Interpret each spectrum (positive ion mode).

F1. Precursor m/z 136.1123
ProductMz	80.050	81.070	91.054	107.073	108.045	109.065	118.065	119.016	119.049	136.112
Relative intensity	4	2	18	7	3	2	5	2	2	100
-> Ion formula C9H14N+; adduct and structure open. (p = 1.00). Eluted at 36 s.
Assigned peaks: 136.112 precursor; 107.073 C7H9N+•; 91.054 C7H7+ (loss of C2H7N); 81.070 C6H9+ (loss of C3H5N); 80.050 C5H6N+ (loss of C4H8)

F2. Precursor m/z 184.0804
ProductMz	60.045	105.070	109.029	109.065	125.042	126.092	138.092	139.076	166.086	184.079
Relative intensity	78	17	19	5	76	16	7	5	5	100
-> Likely formula C9H13NOS ([M+H]+, ion C9H14NOS+). (p = 0.91). Eluted at 102 s.
Assigned peaks: 184.079 precursor; 138.092 C8H12NO+ (loss of CH2S); 126.092 C7H12NO+ (loss of C2H2S); 125.042 C7H9S+ (loss of C2H5NO); 109.065 C7H9O+ (loss of C2H5NS); 105.070 C8H9+ (loss of CH5NOS); 60.045 C2H6NO+

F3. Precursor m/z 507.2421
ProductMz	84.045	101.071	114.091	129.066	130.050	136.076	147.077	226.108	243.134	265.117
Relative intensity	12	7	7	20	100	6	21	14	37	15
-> Ion formula C22H36N4NaO8+; adduct and structure open. Likely class: Carboxylic acids and derivatives. This ion alone may not settle the call. (p = 0.95). Eluted at 97 s.
Assigned peaks: 243.134 C11H19N2O4+; 226.108 C11H16NO4+; 147.077 C5H11N2O3+; 136.076 C8H10NO+; 130.050 C5H8NO3+; 129.066 C5H9N2O2+; 114.091 C6H12NO+; 101.071 C4H9N2O+; 84.045 C4H6NO+

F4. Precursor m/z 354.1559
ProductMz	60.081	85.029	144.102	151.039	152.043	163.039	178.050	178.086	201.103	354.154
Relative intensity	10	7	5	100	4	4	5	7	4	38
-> Ion formula C17H24NO7+; adduct and structure open. (p = 0.98). Eluted at 104 s.
Assigned peaks: 354.154 precursor; 178.086 C10H12NO2+; 178.050 C9H8NO3+; 151.039 C8H7O3+; 144.102 C7H14NO2+; 85.029 C4H5O2+; 60.081 C3H10N+

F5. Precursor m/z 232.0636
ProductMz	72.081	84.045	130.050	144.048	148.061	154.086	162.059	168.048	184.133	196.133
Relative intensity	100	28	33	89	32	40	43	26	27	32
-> Ion formula C9H14NO4S+; adduct and structure open. Likely class: Carboxylic acids and derivatives. (p = 0.99). Eluted at 82 s.
Assigned peaks: 168.048 C8H10NOS+ (loss of CH2O2 + H2O); 162.059 C6H12NO2S+ (loss of C3H2O2); 154.086 C8H12NO2+ (loss of CH2O2S); 148.061 C5H10NO4+ (loss of C4H4S); 144.048 C6H10NOS+ (loss of C3H4O3); 130.050 C5H8NO3+; 84.045 C4H6NO+; 72.081 C4H10N+

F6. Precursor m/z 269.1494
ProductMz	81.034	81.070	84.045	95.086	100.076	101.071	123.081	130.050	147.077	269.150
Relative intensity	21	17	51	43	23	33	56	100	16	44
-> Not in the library, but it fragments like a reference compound (CCCCC=CC(=O)NC(CCC(N)=O)C(=O)O) offset by +12.0000 = +C. Ion C13H21N2O4+, neutral C13H20N2O4. The link is tentative. Eluted at 40 s.
Assigned peaks: 269.150 precursor; 147.077 C5H11N2O3+; 130.050 C5H8NO3+; 123.081 C8H11O+; 101.071 C4H9N2O+; 95.086 C7H11+; 84.045 C4H6NO+; 81.070 C6H9+

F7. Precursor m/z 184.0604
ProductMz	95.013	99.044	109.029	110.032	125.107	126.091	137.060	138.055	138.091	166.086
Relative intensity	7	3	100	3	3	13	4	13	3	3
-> Likely formula C8H9NO4 ([M+H]+, ion C8H10NO4+). Likely class: Carboxylic acids and derivatives. (p = 0.97). Eluted at 67 s.
Assigned peaks: 138.055 C7H8NO2+ (loss of CH2O2); 109.029 C6H5O2+ (loss of C2H5NO2); 95.013 C5H3O2+ (loss of C3H7NO2)

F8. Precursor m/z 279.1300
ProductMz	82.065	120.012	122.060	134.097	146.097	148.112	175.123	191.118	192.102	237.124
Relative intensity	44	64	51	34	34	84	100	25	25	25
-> Ion C18H16FN2+; neutral C18H15FN2, RDBE 12; structure open. Eluted at 120 s.
Assigned peaks: 146.097 C10H12N+; 134.097 C9H12N+; 82.065 C5H8N+

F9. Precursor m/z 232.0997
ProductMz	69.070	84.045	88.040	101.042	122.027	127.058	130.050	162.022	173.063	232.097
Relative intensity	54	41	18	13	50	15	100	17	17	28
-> Likely formula C10H17NO3S ([M+H]+, ion C10H18NO3S+). Likely class: Carboxylic acids and derivatives. (p = 0.75). Eluted at 111 s.
Assigned peaks: 173.063 C8H13O2S+ (loss of C2H5NO); 162.022 C5H8NO3S+ (loss of C5H10); 130.050 C5H8NO3+; 127.058 C7H11S+; 122.027 C3H8NO2S+; 101.042 C5H9S+; 88.040 C3H6NO2+; 84.045 C4H6NO+; 69.070 C5H9+

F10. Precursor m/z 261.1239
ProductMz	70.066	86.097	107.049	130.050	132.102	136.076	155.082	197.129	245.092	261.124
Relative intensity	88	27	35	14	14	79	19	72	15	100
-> Ion formula C14H17N2O3+; adduct and structure open. Likely class: Carboxylic acids and derivatives. (p = 1.00). Eluted at 82 s.
Assigned peaks: 261.124 precursor; 245.092 C13H13N2O3+ (loss of CH4); 155.082 C7H11N2O2+; 136.076 C8H10NO+; 130.050 C5H8NO3+; 107.049 C7H7O+; 86.097 C5H12N+; 70.066 C4H8N+

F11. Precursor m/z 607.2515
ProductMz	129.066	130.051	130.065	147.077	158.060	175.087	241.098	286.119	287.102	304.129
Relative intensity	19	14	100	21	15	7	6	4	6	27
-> Ion formula C30H35N6O8+; adduct and structure open. Likely class: Carboxylic acids and derivatives. (p = 0.99). Eluted at 122 s.
Assigned peaks: 304.129 C15H18N3O4+; 287.102 C15H15N2O4+; 286.119 C15H16N3O3+; 241.098 C14H13N2O2+; 175.087 C10H11N2O+; 158.060 C10H8NO+; 147.077 C5H11N2O3+; 130.065 C9H8N+; 130.051 C5H8NO3+; 129.066 C5H9N2O2+
Ranked candidates for C15H17N3O4 [2M+H]+: indol-3-ylacetylglutamine, NC(=O)CCC(NC(=O)Cc1c[nH]c2ccccc12)C(=O)O 0.30; NC(=O)CCC(NC(=O)Cc1cc2ccccc2[nH]1)C(=O)O 0.10; other 0.60

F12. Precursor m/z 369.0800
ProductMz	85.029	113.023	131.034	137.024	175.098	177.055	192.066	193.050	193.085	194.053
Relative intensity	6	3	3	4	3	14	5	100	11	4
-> Likely formula C16H16O10 ([M+H]+, ion C16H17O10+). (p = 0.90). Eluted at 110 s.
Assigned peaks: 193.085 C11H13O3+; 193.050 C10H9O4+; 177.055 C10H9O3+; 85.029 C4H5O2+

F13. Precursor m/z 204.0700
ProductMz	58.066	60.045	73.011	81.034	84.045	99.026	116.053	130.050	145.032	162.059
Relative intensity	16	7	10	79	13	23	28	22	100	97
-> Likely formula C8H13NO3S ([M+H]+, ion C8H14NO3S+). (p = 0.92). Eluted at 124 s.
Assigned peaks: 162.059 C6H12NO2S+ (loss of C2H2O); 145.032 C6H9O2S+ (loss of C2H5NO); 130.050 C5H8NO3+ (loss of C3H6S); 116.053 C5H10NS+ (loss of C3H4O3); 99.026 C5H7S+; 84.045 C4H6NO+; 81.034 C5H5O+; 73.011 C3H5S+; 60.045 C2H6NO+; 58.066 C3H8N+
Ranked candidates for C8H13NO3S [M+H]+: 3-acetyl-2-ethyl-1,3-thiazolidine-4-carboxylic acid, CCC1SCC(C(=O)O)N1C(C)=O 0.22; N-acetyl-S-allylcysteine, C=CCSCC(NC(C)=O)C(=O)O 0.12; other 0.66

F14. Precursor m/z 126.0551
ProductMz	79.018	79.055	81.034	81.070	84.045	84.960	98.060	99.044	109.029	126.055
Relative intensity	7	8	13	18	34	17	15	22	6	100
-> Ion formula C6H8NO2+; adduct and structure open. (p = 0.97). Eluted at 49 s.
Assigned peaks: 126.055 precursor; 109.029 C6H5O2+ (loss of NH3); 99.044 C5H7O2+ (loss of HCN); 98.060 C5H8NO+ (loss of CO); 84.045 C4H6NO+ (loss of C2H2O); 81.034 C5H5O+ (loss of CH3NO); 79.018 C5H3O+ (loss of CH5NO)

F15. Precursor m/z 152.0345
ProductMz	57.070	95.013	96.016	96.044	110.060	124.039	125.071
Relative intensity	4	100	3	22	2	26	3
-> Ion formula C7H6NO3+; adduct and structure open. (p = 1.00). Eluted at 40 s.
Assigned peaks: 124.039 C6H6NO2+ (loss of CO); 96.044 C5H6NO+ (loss of C2O2); 95.013 C5H3O2+ (loss of C2H3NO)

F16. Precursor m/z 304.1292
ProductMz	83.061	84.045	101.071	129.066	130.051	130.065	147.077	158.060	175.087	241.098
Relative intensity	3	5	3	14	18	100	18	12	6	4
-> Ion formula C15H18N3O4+; adduct and structure open. Likely class: Carboxylic acids and derivatives. (p = 1.00). Eluted at 116 s.
Assigned peaks: 241.098 C14H13N2O2+ (loss of CH5NO2); 175.087 C10H11N2O+; 158.060 C10H8NO+; 147.077 C5H11N2O3+; 130.065 C9H8N+; 130.051 C5H8NO3+; 129.066 C5H9N2O2+; 84.045 C4H6NO+

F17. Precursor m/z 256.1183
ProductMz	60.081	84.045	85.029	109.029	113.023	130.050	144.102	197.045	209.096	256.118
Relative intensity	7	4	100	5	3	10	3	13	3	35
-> Ion formula C12H18NO5+; adduct and structure open. (p = 0.97). Eluted at 35 s.
Assigned peaks: 256.118 precursor; 197.045 C9H9O5+ (loss of C3H9N); 130.050 C5H8NO3+; 109.029 C6H5O2+; 85.029 C4H5O2+; 84.045 C4H6NO+; 60.081 C3H10N+

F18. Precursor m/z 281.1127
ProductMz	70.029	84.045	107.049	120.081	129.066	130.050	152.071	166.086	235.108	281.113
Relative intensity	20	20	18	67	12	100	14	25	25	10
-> Likely formula C13H16N2O5 ([M+H]+, ion C13H17N2O5+). Likely class: Carboxylic acids and derivatives. (p = 0.98). Eluted at 57 s.
Assigned peaks: 281.113 precursor; 235.108 C12H15N2O3+ (loss of CH2O2); 166.086 C9H12NO2+; 152.071 C8H10NO2+; 130.050 C5H8NO3+; 129.066 C5H9N2O2+; 120.081 C8H10N+; 107.049 C7H7O+; 84.045 C4H6NO+; 70.029 C3H4NO+
Ranked candidates for C13H16N2O5 [M+H]+: 3-hydroxyphenylacetoylglutamine, NC(=O)CCC(NC(=O)Cc1cccc(O)c1)C(=O)O 0.10; NC(=O)CCC(NC(=O)Cc1ccc(O)cc1)C(=O)O (in silico) 0.06; other 0.84

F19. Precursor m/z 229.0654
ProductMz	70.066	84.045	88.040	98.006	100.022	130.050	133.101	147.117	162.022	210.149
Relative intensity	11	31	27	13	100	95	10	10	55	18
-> Likely formula C9H12N2O3S ([M+H]+, ion C9H13N2O3S+). Likely class: Carboxylic acids and derivatives. (p = 0.94). Eluted at 115 s.
Assigned peaks: 162.022 C5H8NO3S+ (loss of C4H5N); 130.050 C5H8NO3+ (loss of C4H5NS); 100.022 C4H6NS+; 98.006 C4H4NS+; 88.040 C3H6NO2+; 84.045 C4H6NO+; 70.066 C4H8N+
Ranked candidates for C9H12N2O3S [M+H]+: CC(=O)NC(CSc1ccc[nH]1)C(=O)O (in silico) 0.19; other 0.81

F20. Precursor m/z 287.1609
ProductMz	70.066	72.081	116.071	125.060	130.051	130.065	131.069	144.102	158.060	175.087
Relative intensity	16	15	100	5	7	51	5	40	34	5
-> Likely formula C13H22N2O5 ([M+H]+, ion C13H23N2O5+). Likely class: Carboxylic acids and derivatives. (p = 0.97). Eluted at 120 s.
Assigned peaks: 175.087 C10H11N2O+; 158.060 C10H8NO+; 144.102 C7H14NO2+; 130.065 C9H8N+; 130.051 C5H8NO3+; 125.060 C7H9O2+; 116.071 C5H10NO2+; 72.081 C4H10N+; 70.066 C4H8N+
Ranked candidates for C13H22N2O5 [M+H]+: CC(O)C(=O)NC(C(=O)N1CCCC1C(=O)O)C(C)C (in silico) 0.13; other 0.87

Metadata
Source: Homo sapiens
Mass spectrometer: Q Exactive
Preparation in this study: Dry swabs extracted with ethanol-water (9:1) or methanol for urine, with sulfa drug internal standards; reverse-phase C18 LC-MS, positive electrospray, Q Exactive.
Material: urine
Clinical group: healthy
Method: C18 positive ESI, Q Exactive
Extract: methanol
Study: Amerindians UrbanizationGradient
Keywords: feces, urine, skin, urban
